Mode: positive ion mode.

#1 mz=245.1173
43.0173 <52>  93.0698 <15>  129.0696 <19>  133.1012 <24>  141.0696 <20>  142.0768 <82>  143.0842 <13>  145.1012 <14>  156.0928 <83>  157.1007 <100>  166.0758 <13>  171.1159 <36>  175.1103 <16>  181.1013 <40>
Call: The ion is C15H17O3+. (p = 1.00). Elutes at 168 s.
Peak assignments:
  m/z 43.0173 C2H3O+
  m/z 93.0698 C7H9+
  m/z 129.0696 C10H9+
  m/z 133.1012 C10H13+
  m/z 141.0696 C11H9+
  m/z 142.0768 C11H10+•
  m/z 143.0842 C11H11+
  m/z 145.1012 C11H13+
  m/z 156.0928 C12H12+•
  m/z 157.1007 C12H13+
  m/z 171.1159 C13H15+
  m/z 175.1103 C12H15O+
  m/z 181.1013 C14H13+

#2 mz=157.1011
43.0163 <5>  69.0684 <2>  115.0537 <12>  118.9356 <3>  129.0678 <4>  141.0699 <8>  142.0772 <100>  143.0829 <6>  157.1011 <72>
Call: The ion is C12H13+. (p = 1.00). Elutes at 169 s.
Peak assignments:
  m/z 115.0537 C9H7+
  m/z 141.0699 C11H9+
  m/z 142.0772 C11H10+•
  m/z 157.1011 C12H13+ (precursor)

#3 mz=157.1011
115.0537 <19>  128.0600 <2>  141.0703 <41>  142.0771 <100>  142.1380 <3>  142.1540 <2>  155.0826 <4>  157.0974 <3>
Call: The ion is C12H13+. (p = 1.00). Elutes at 169 s.
Peak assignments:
  m/z 115.0537 C9H7+
  m/z 141.0703 C11H9+
  m/z 142.0771 C11H10+•

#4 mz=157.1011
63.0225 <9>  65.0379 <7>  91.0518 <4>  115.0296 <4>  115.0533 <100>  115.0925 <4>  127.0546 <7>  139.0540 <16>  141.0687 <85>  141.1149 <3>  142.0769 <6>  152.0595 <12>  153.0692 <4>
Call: The ion is C12H13+. (p = 1.00). Elutes at 169 s.
Peak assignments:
  m/z 63.0225 C5H3+
  m/z 65.0379 C5H5+
  m/z 115.0533 C9H7+
  m/z 127.0546 C10H7+
  m/z 141.0687 C11H9+

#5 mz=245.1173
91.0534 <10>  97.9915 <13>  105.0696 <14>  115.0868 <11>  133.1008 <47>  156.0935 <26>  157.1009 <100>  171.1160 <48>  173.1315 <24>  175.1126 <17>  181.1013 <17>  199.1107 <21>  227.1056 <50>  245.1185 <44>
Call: The ion is C15H17O3+. (p = 1.00). Elutes at 171 s.
Peak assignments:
  m/z 91.0534 C7H7+
  m/z 105.0696 C8H9+
  m/z 133.1008 C10H13+
  m/z 156.0935 C12H12+•
  m/z 157.1009 C12H13+
  m/z 171.1160 C13H15+
  m/z 173.1315 C13H17+
  m/z 175.1126 C12H15O+
  m/z 181.1013 C14H13+
  m/z 199.1107 C14H15O+
  m/z 227.1056 C15H15O2+
  m/z 245.1185 C15H17O3+ (precursor)

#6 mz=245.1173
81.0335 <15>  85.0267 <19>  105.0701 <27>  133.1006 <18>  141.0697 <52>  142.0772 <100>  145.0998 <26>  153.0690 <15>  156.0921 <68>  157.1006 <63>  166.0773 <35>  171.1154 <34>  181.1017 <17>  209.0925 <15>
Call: The ion is C15H17O3+. (p = 1.00). Elutes at 171 s.
Peak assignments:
  m/z 81.0335 C5H5O+
  m/z 105.0701 C8H9+
  m/z 133.1006 C10H13+
  m/z 141.0697 C11H9+
  m/z 142.0772 C11H10+•
  m/z 145.0998 C11H13+
  m/z 153.0690 C12H9+
  m/z 156.0921 C12H12+•
  m/z 157.1006 C12H13+
  m/z 166.0773 C13H10+•
  m/z 171.1154 C13H15+
  m/z 181.1017 C14H13+

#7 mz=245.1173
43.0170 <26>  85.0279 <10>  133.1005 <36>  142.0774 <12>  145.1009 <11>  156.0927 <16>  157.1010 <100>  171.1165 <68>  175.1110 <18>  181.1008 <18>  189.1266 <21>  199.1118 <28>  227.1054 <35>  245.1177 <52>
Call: The ion is C15H17O3+. (p = 1.00). Elutes at 173 s.
Peak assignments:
  m/z 43.0170 C2H3O+
  m/z 85.0279 C4H5O2+
  m/z 133.1005 C10H13+
  m/z 142.0774 C11H10+•
  m/z 145.1009 C11H13+
  m/z 156.0927 C12H12+•
  m/z 157.1010 C12H13+
  m/z 171.1165 C13H15+
  m/z 175.1110 C12H15O+
  m/z 181.1008 C14H13+
  m/z 189.1266 C13H17O+
  m/z 199.1118 C14H15O+
  m/z 227.1054 C15H15O2+
  m/z 245.1177 C15H17O3+ (precursor)

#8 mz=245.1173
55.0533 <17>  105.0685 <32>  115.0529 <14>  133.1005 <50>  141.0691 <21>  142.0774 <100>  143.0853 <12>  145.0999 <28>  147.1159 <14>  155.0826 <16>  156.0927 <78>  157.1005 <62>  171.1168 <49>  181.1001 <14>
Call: The ion is C15H17O3+. (p = 1.00). Elutes at 173 s.
Peak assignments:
  m/z 55.0533 C4H7+
  m/z 115.0529 C9H7+
  m/z 133.1005 C10H13+
  m/z 141.0691 C11H9+
  m/z 142.0774 C11H10+•
  m/z 143.0853 C11H11+
  m/z 145.0999 C11H13+
  m/z 147.1159 C11H15+
  m/z 156.0927 C12H12+•
  m/z 157.1005 C12H13+
  m/z 171.1168 C13H15+
  m/z 181.1001 C14H13+

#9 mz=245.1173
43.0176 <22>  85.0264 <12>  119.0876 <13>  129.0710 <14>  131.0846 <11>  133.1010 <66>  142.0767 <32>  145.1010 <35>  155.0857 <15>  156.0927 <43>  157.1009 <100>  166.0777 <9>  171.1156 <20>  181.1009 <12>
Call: The ion is C15H17O3+. (p = 1.00). Elutes at 174 s.
Peak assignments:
  m/z 43.0176 C2H3O+
  m/z 131.0846 C10H11+
  m/z 133.1010 C10H13+
  m/z 142.0767 C11H10+•
  m/z 145.1010 C11H13+
  m/z 155.0857 C12H11+
  m/z 156.0927 C12H12+•
  m/z 157.1009 C12H13+
  m/z 171.1156 C13H15+
  m/z 181.1009 C14H13+

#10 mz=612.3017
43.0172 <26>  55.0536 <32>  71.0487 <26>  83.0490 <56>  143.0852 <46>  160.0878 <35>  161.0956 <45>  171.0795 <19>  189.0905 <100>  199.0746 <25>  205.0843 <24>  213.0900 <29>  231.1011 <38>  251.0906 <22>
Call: Ion C30H46NO12+, likely [M+NH4]+ of C30H42O12; structure open. (p = 0.95). Elutes at 178 s.
Peak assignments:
  m/z 43.0172 C2H3O+
  m/z 55.0536 C4H7+
  m/z 71.0487 C4H7O+
  m/z 83.0490 C5H7O+
  m/z 143.0852 C11H11+
  m/z 160.0878 C11H12O+•
  m/z 161.0956 C11H13O+
  m/z 171.0795 C12H11O+
  m/z 189.0905 C12H13O2+
  m/z 199.0746 C13H11O2+
  m/z 205.0843 C12H13O3+
  m/z 213.0900 C14H13O2+
  m/z 231.1011 C14H15O3+
  m/z 251.0906 C13H15O5+
Ranked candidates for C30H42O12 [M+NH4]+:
  43% CC=C(C)C(=O)OC1C(C)=C2C(C1OC(=O)CCC)C(C)(OC(C)=O)CC(OC(=O)CCC)C1(O)C2OC(=O)C1(C)O
  57% other

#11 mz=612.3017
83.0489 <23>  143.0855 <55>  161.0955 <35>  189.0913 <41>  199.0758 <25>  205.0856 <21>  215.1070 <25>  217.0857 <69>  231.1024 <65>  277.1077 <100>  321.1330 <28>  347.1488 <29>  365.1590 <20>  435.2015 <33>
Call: Ion C30H46NO12+, likely [M+NH4]+ of C30H42O12; structure open. Likely class: Carboxylic acids and derivatives. (p = 0.94). Elutes at 179 s.
Peak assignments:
  m/z 83.0489 C5H7O+
  m/z 143.0855 C11H11+
  m/z 161.0955 C11H13O+
  m/z 189.0913 C12H13O2+
  m/z 199.0758 C13H11O2+
  m/z 205.0856 C12H13O3+
  m/z 215.1070 C14H15O2+
  m/z 217.0857 C13H13O3+
  m/z 231.1024 C14H15O3+
  m/z 277.1077 C15H17O5+
  m/z 321.1330 C17H21O6+
  m/z 347.1488 C19H23O6+
  m/z 365.1590 C19H25O7+
  m/z 435.2015 C23H31O8+
Ranked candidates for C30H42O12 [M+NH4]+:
  43% CC=C(C)C(=O)OC1C(C)=C2C(C1OC(=O)CCC)C(C)(OC(C)=O)CC(OC(=O)CCC)C1(O)C2OC(=O)C1(C)O
  57% other

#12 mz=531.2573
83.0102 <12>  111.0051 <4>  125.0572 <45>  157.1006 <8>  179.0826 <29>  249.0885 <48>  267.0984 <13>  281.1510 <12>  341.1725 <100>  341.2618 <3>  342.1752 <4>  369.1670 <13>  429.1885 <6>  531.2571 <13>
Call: Not annotated. Elutes at 181 s.

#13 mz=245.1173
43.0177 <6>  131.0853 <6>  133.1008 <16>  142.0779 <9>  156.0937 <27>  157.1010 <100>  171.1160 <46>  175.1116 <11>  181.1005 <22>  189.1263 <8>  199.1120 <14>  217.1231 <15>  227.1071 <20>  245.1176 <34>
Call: The ion is C15H17O3+. (p = 1.00). Elutes at 182 s.
Peak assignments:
  m/z 43.0177 C2H3O+
  m/z 131.0853 C10H11+
  m/z 133.1008 C10H13+
  m/z 156.0937 C12H12+•
  m/z 157.1010 C12H13+
  m/z 171.1160 C13H15+
  m/z 175.1116 C12H15O+
  m/z 181.1005 C14H13+
  m/z 189.1263 C13H17O+
  m/z 199.1120 C14H15O+
  m/z 217.1231 C14H17O2+
  m/z 227.1071 C15H15O2+
  m/z 245.1176 C15H17O3+ (precursor)

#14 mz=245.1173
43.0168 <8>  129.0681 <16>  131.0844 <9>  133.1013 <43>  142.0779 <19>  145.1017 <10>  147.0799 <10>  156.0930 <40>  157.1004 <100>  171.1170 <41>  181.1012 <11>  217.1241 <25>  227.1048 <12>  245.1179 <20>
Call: The ion is C15H17O3+. (p = 1.00). Elutes at 184 s.
Peak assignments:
  m/z 43.0168 C2H3O+
  m/z 131.0844 C10H11+
  m/z 133.1013 C10H13+
  m/z 142.0779 C11H10+•
  m/z 145.1017 C11H13+
  m/z 147.0799 C10H11O+
  m/z 156.0930 C12H12+•
  m/z 157.1004 C12H13+
  m/z 171.1170 C13H15+
  m/z 181.1012 C14H13+
  m/z 227.1048 C15H15O2+
  m/z 245.1179 C15H17O3+ (precursor)

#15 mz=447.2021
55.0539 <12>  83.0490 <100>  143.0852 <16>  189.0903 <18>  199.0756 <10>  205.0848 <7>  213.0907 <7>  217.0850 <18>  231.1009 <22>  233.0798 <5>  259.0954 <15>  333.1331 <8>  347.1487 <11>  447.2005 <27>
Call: Best ion formula, uncertain: C24H31O8+. (p = 0.81). Elutes at 186 s.
Peak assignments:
  m/z 55.0539 C4H7+
  m/z 83.0490 C5H7O+
  m/z 143.0852 C11H11+
  m/z 189.0903 C12H13O2+
  m/z 199.0756 C13H11O2+
  m/z 205.0848 C12H13O3+
  m/z 213.0907 C14H13O2+
  m/z 217.0850 C13H13O3+
  m/z 231.1009 C14H15O3+
  m/z 233.0798 C13H13O4+
  m/z 259.0954 C15H15O4+
  m/z 333.1331 C18H21O6+
  m/z 347.1487 C19H23O6+
  m/z 447.2005 C24H31O8+ (precursor)

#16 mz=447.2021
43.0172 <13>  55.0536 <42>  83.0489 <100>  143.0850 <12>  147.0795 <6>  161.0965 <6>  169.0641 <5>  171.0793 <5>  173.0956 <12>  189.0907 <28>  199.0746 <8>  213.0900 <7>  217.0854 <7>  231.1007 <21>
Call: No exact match. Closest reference: Tifruticin, desoxy-3-dehydro-15-hydroxy, C=C1C(=O)OC2C=C(CO)C(=O)C=CC(C)(O)CC(OC(=O)C(C)=CC)C12 ([M+H]+ 377.1595), shifted by +70.0419 (+C4H6O). That gives C24H30O8 ([M+H]+). Treat the relationship as a lead only. Elutes at 186 s.
Peak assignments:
  m/z 55.0536 C4H7+
  m/z 83.0489 C5H7O+
  m/z 143.0850 C11H11+
  m/z 161.0965 C11H13O+
  m/z 171.0793 C12H11O+
  m/z 189.0907 C12H13O2+
  m/z 199.0746 C13H11O2+
  m/z 213.0900 C14H13O2+
  m/z 217.0854 C13H13O3+
  m/z 231.1007 C14H15O3+

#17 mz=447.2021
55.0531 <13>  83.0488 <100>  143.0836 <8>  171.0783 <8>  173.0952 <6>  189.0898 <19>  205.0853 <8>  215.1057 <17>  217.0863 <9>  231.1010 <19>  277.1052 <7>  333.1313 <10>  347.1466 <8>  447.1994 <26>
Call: Best ion formula, uncertain: C24H31O8+. (p = 0.81). Elutes at 189 s.
Peak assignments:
  m/z 55.0531 C4H7+
  m/z 83.0488 C5H7O+
  m/z 173.0952 C12H13O+
  m/z 189.0898 C12H13O2+
  m/z 205.0853 C12H13O3+
  m/z 215.1057 C14H15O2+
  m/z 217.0863 C13H13O3+
  m/z 231.1010 C14H15O3+
  m/z 277.1052 C15H17O5+
  m/z 333.1313 C18H21O6+
  m/z 347.1466 C19H23O6+
  m/z 447.1994 C24H31O8+ (precursor)

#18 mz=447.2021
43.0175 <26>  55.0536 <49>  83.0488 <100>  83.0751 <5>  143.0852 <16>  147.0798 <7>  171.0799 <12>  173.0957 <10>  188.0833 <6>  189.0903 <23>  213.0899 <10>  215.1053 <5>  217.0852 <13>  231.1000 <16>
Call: The ion is C24H31O8+. (p = 0.94). Elutes at 189 s.
Peak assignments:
  m/z 43.0175 C2H3O+
  m/z 55.0536 C4H7+
  m/z 83.0488 C5H7O+
  m/z 143.0852 C11H11+
  m/z 147.0798 C10H11O+
  m/z 171.0799 C12H11O+
  m/z 173.0957 C12H13O+
  m/z 189.0903 C12H13O2+
  m/z 213.0899 C14H13O2+
  m/z 215.1053 C14H15O2+
  m/z 217.0852 C13H13O3+
  m/z 231.1000 C14H15O3+

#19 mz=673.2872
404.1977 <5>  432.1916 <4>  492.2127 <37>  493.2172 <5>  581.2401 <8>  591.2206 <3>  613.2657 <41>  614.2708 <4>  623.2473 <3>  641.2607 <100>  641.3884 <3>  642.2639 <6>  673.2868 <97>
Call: Ion C36H41N4O9+, likely [M+H]+ of C36H40N4O9; structure open. Likely class: Tetrapyrroles and derivatives. (p = 0.97). Elutes at 203 s.
Peak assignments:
  m/z 581.2401 C33H33N4O6+
  m/z 613.2657 C34H37N4O7+
  m/z 641.2607 C35H37N4O8+
  m/z 673.2868 C36H41N4O9+ (precursor)

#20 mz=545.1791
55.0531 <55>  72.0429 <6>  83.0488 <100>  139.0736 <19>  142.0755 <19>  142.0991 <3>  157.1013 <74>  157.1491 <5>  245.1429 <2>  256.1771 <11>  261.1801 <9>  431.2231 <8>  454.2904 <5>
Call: Ion C26H34KO10+, likely [M+K]+ of C26H34O10; structure open. This ion alone may not settle the call. (p = 0.90). Elutes at 203 s.
Peak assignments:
  m/z 55.0531 C4H7+
  m/z 83.0488 C5H7O+
  m/z 157.1013 C12H13+

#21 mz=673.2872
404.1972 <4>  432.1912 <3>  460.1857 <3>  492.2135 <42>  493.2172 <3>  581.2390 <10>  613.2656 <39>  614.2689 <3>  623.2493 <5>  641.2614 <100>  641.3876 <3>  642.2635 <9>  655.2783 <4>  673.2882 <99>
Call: Ion C36H41N4O9+, likely [M+H]+ of C36H40N4O9; structure open. (p = 0.98). Elutes at 205 s.
Peak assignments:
  m/z 404.1972 C24H26N3O3+
  m/z 581.2390 C33H33N4O6+
  m/z 613.2656 C34H37N4O7+
  m/z 623.2493 C35H35N4O7+
  m/z 641.2614 C35H37N4O8+
  m/z 655.2783 C36H39N4O8+
  m/z 673.2882 C36H41N4O9+ (precursor)

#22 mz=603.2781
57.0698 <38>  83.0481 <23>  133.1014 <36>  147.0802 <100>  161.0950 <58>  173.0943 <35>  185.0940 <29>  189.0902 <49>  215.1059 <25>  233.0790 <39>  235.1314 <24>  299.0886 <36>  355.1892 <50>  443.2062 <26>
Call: Ion C30H44NaO11+, likely [M+Na]+ of C30H44O11; structure open. This ion alone may not settle the call. (p = 0.92). Elutes at 207 s.
Peak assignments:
  m/z 57.0698 C4H9+
  m/z 83.0481 C5H7O+
  m/z 133.1014 C10H13+
  m/z 147.0802 C10H11O+
  m/z 161.0950 C11H13O+
  m/z 173.0943 C10H14NaO+
  m/z 185.0940 C11H14NaO+
  m/z 189.0902 C12H13O2+
  m/z 215.1059 C14H15O2+
  m/z 299.0886 C15H16NaO5+

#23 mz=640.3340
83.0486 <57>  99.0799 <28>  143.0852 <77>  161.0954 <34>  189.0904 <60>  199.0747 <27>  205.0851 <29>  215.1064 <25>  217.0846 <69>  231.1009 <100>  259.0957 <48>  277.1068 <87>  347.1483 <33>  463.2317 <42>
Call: Ion C32H50NO12+, likely [M+NH4]+ of C32H46O12; structure open. (p = 0.97). Elutes at 215 s.
Peak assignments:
  m/z 83.0486 C5H7O+
  m/z 99.0799 C6H11O+
  m/z 143.0852 C11H11+
  m/z 161.0954 C11H13O+
  m/z 189.0904 C12H13O2+
  m/z 199.0747 C13H11O2+
  m/z 205.0851 C12H13O3+
  m/z 215.1064 C14H15O2+
  m/z 217.0846 C13H13O3+
  m/z 231.1009 C14H15O3+
  m/z 259.0957 C15H15O4+
  m/z 277.1068 C15H17O5+
  m/z 347.1483 C19H23O6+
  m/z 463.2317 C25H35O8+
Ranked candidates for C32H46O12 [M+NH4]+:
  43% thapsigargicin, CC=C(C)C(=O)OC1C(C)=C2C(C1OC(=O)CCCCC)C(C)(OC(C)=O)CC(OC(=O)CCC)C1(O)C2OC(=O)C1(C)O
  7% CC=C(C)C(=O)OC1C(C)=C2C(C1OC(=O)CCCC)C(C)(OC(C)=O)CC(OC(=O)C(C)CC)C1(O)C2OC(=O)C1(C)O
  50% other

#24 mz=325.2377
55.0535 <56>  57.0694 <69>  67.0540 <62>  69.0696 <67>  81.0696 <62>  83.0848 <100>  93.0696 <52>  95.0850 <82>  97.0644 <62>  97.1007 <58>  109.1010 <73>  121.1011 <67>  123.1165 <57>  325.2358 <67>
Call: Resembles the [M+H-H2O]+ spectrum of MG 16:1 (m/z 311.2581); the precursor differs by +O -H2. Ion formula C19H33O4+. Suggests CH2 oxidized to a carbonyl. Treat the relationship as a lead only. Elutes at 223 s.
Peak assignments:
  m/z 55.0535 C4H7+
  m/z 57.0694 C4H9+
  m/z 67.0540 C5H7+
  m/z 69.0696 C5H9+
  m/z 81.0696 C6H9+
  m/z 83.0848 C6H11+
  m/z 93.0696 C7H9+
  m/z 95.0850 C7H11+
  m/z 97.0644 C6H9O+
  m/z 97.1007 C7H13+
  m/z 109.1010 C8H13+
  m/z 121.1011 C9H13+
  m/z 123.1165 C9H15+
  m/z 325.2358 C19H33O4+ (precursor)

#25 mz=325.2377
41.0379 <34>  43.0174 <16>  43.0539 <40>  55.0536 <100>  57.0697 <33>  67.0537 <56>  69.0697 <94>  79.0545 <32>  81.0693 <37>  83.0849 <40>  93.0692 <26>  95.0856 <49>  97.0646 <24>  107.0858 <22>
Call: The ion is C19H33O4+. (p = 0.99). Elutes at 223 s.
Peak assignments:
  m/z 41.0379 C3H5+
  m/z 43.0174 C2H3O+
  m/z 43.0539 C3H7+
  m/z 55.0536 C4H7+
  m/z 57.0697 C4H9+
  m/z 67.0537 C5H7+
  m/z 69.0697 C5H9+
  m/z 79.0545 C6H7+
  m/z 81.0693 C6H9+
  m/z 83.0849 C6H11+
  m/z 93.0692 C7H9+
  m/z 95.0856 C7H11+
  m/z 97.0646 C6H9O+
  m/z 107.0858 C8H11+

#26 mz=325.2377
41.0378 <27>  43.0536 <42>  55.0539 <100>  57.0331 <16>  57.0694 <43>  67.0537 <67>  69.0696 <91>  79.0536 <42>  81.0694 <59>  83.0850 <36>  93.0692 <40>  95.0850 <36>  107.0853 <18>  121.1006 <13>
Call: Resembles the [M+H-H2O]+ spectrum of Prostaglandin H1 (CCCCCC(O)C=CC1C2CC(OO2)C1CCCCCCC(=O)O, m/z 337.2373); the precursor differs by -C. Ion formula C19H33O4+. Treat the relationship as a lead only. Elutes at 225 s.
Peak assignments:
  m/z 43.0536 C3H7+
  m/z 55.0539 C4H7+
  m/z 57.0694 C4H9+
  m/z 67.0537 C5H7+
  m/z 69.0696 C5H9+
  m/z 79.0536 C6H7+
  m/z 81.0694 C6H9+
  m/z 83.0850 C6H11+
  m/z 93.0692 C7H9+
  m/z 95.0850 C7H11+
  m/z 107.0853 C8H11+
  m/z 121.1006 C9H13+

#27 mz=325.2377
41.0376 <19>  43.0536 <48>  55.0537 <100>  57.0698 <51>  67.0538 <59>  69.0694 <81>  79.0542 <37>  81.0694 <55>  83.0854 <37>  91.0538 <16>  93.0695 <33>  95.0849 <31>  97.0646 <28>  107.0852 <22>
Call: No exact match. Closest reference: Prostaglandin H1, CCCCCC(O)C=CC1C2CC(OO2)C1CCCCCCC(=O)O ([M+H-H2O]+ 337.2373), shifted by -12.0000 (-C). That gives C19H33O4+. The formula is firmer than the structure. Elutes at 226 s.
Peak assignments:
  m/z 43.0536 C3H7+
  m/z 55.0537 C4H7+
  m/z 57.0698 C4H9+
  m/z 67.0538 C5H7+
  m/z 69.0694 C5H9+
  m/z 79.0542 C6H7+
  m/z 81.0694 C6H9+
  m/z 83.0854 C6H11+
  m/z 91.0538 C7H7+
  m/z 93.0695 C7H9+
  m/z 95.0849 C7H11+
  m/z 97.0646 C6H9O+
  m/z 107.0852 C8H11+

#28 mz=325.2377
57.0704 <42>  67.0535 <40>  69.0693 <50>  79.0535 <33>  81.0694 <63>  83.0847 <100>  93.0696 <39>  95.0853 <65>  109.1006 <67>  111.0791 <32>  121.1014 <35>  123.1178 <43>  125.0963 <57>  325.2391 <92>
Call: The ion is C19H33O4+. (p = 0.99). Elutes at 228 s.
Peak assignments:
  m/z 57.0704 C4H9+
  m/z 67.0535 C5H7+
  m/z 69.0693 C5H9+
  m/z 79.0535 C6H7+
  m/z 81.0694 C6H9+
  m/z 83.0847 C6H11+
  m/z 93.0696 C7H9+
  m/z 95.0853 C7H11+
  m/z 109.1006 C8H13+
  m/z 111.0791 C7H11O+
  m/z 121.1014 C9H13+
  m/z 123.1178 C9H15+
  m/z 125.0963 C8H13O+
  m/z 325.2391 C19H33O4+ (precursor)

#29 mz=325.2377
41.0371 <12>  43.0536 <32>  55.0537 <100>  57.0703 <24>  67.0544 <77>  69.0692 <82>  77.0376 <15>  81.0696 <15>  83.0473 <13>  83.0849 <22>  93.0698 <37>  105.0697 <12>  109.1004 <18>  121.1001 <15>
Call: The ion is C19H33O4+. (p = 0.99). Elutes at 228 s.
Peak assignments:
  m/z 43.0536 C3H7+
  m/z 55.0537 C4H7+
  m/z 57.0703 C4H9+
  m/z 67.0544 C5H7+
  m/z 69.0692 C5H9+
  m/z 77.0376 C6H5+
  m/z 81.0696 C6H9+
  m/z 83.0849 C6H11+
  m/z 93.0698 C7H9+
  m/z 105.0697 C8H9+
  m/z 109.1004 C8H13+
  m/z 121.1001 C9H13+

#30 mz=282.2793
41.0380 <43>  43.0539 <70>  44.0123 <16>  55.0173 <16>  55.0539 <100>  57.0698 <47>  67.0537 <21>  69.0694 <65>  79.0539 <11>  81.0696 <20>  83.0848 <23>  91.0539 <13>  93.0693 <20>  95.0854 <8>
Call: Ion C18H36NO+, likely [M+H]+ of C18H35NO; structure open. (p = 0.96). Elutes at 268 s.
Peak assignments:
  m/z 41.0380 C3H5+
  m/z 43.0539 C3H7+
  m/z 44.0123 CH2NO+
  m/z 55.0173 C3H3O+
  m/z 55.0539 C4H7+
  m/z 57.0698 C4H9+
  m/z 67.0537 C5H7+
  m/z 69.0694 C5H9+
  m/z 79.0539 C6H7+
  m/z 81.0696 C6H9+
  m/z 83.0848 C6H11+
  m/z 91.0539 C7H7+
  m/z 93.0693 C7H9+
  m/z 95.0854 C7H11+

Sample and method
Organism: Thapsia garganica
Preparation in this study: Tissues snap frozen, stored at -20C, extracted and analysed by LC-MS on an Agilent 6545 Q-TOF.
Project: Thapsia Chemical Defense
Tags: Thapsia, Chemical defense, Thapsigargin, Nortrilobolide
